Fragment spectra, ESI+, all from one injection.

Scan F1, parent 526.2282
103.054 5 C8H7+
107.049 2
120.081 100 C8H10N+
131.049 2
166.086 27 C9H12NO2+
167.070 2
ID: Composition C25H36NO11+; not identified further. Energy setting: 27.5.

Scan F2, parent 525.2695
69.034 15 C4H5O+
85.029 21 C4H5O2+
93.070 17 C7H9+
105.070 24 C8H9+
107.086 16 C8H11+
119.086 17 C9H11+
131.085 16 C10H11+
143.086 14 C11H11+
145.101 19 C11H13+
173.096 29 C12H13O+
251.143 17 C18H19O+
265.158 17 C19H21O+
267.173 16
291.173 15
309.184 42
327.194 40
345.205 46 C21H29O4+
363.216 100 C21H31O5+
ID: Likely formula C27H40O10 ([M+H]+, ion C27H41O10+). Energy setting: 27.5.

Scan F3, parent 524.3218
67.055 31 C5H7+
69.070 8 C5H9+
79.055 14 C6H7+
81.070 33 C6H9+
83.086 8 C6H11+
91.055 16 C7H7+
93.070 18 C7H9+
95.086 31 C7H11+
105.070 8 C8H9+
107.086 10 C8H11+
109.101 15 C8H13+
119.049 26 C8H7O+
121.101 18 C9H13+
133.101 10 C10H13+
135.117 10 C10H15+
147.044 100 C9H7O2+
325.236 35 C19H33O4+
489.284 19 C28H41O7+ (H2O + NH3 lost)
ID: Likely formula C28H42O8 ([M+NH4]+, ion C28H46NO8+). Energy setting: 27.5.

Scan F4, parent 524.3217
67.055 33 C5H7+
69.071 10 C5H9+
79.055 15 C6H7+
81.070 36 C6H9+
83.086 8 C6H11+
91.055 17 C7H7+
93.070 20 C7H9+
95.086 30 C7H11+
107.086 14 C8H11+
109.101 13 C8H13+
119.049 21 C8H7O+
121.101 21 C9H13+
133.101 12 C10H13+
135.117 11 C10H15+
147.044 100 C9H7O2+
165.054 11 C9H9O3+
325.237 32 C19H33O4+
489.284 20 C28H41O7+ (H2O + NH3 lost)
ID: Likely formula C28H42O8 ([M+NH4]+, ion C28H46NO8+). Energy setting: 27.5.

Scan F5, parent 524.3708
57.071 6 C4H9+
60.082 21 C3H10N+
71.074 8
71.086 3
86.097 71 C5H12N+
95.086 2
98.984 4 H4O4P+
104.107 99 C5H14NO+
125.000 43 C2H6O4P+
184.073 100 C5H15NO4P+
327.289 2
341.305 2
506.358 7
524.370 39 C26H55NO7P+ (precursor)
ID: Lipid: LPC 18:0 (C26H54NO7P, [M+H]+). The spectrum gives chain length, not branching or attachment site. Energy setting: 27.5.

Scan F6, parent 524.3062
67.055 21 C5H7+
69.034 50 C4H5O+
69.071 35 C5H9+
81.070 69 C6H9+
85.029 38 C4H5O2+
85.065 30 C5H9O+
87.044 24 C4H7O2+
93.070 43 C7H9+
95.086 76 C7H11+
97.029 32 C5H5O2+
107.086 62 C8H11+
109.101 43 C8H13+
115.039 28 C5H7O3+
121.101 82 C9H13+
125.096 25 C8H13O+
135.117 25 C10H15+
177.163 100 C13H21+
195.174 37 C13H23O+
ID: Likely formula C24H42O11 ([M+NH4]+, ion C24H46NO11+). Energy setting: 27.5.

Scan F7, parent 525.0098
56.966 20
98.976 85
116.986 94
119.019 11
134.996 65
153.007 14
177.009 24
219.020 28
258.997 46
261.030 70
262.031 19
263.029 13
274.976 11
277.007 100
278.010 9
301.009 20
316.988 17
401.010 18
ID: Not annotated. Energy setting: 27.5.

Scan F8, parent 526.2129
61.029 2
69.034 4 C4H5O+
81.034 2
85.029 19 C4H5O2+
97.029 6 C5H5O2+
123.044 5 C7H7O2+
127.039 3
145.049 3
152.047 2
167.070 100 C9H11O3+
ID: Likely formula C21H32O14 ([M+NH4]+, ion C21H36NO14+). Energy setting: 27.5.

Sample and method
Species named by the depositors: Crataegus pinnatifida
Acquired on: Q Exactive
Project: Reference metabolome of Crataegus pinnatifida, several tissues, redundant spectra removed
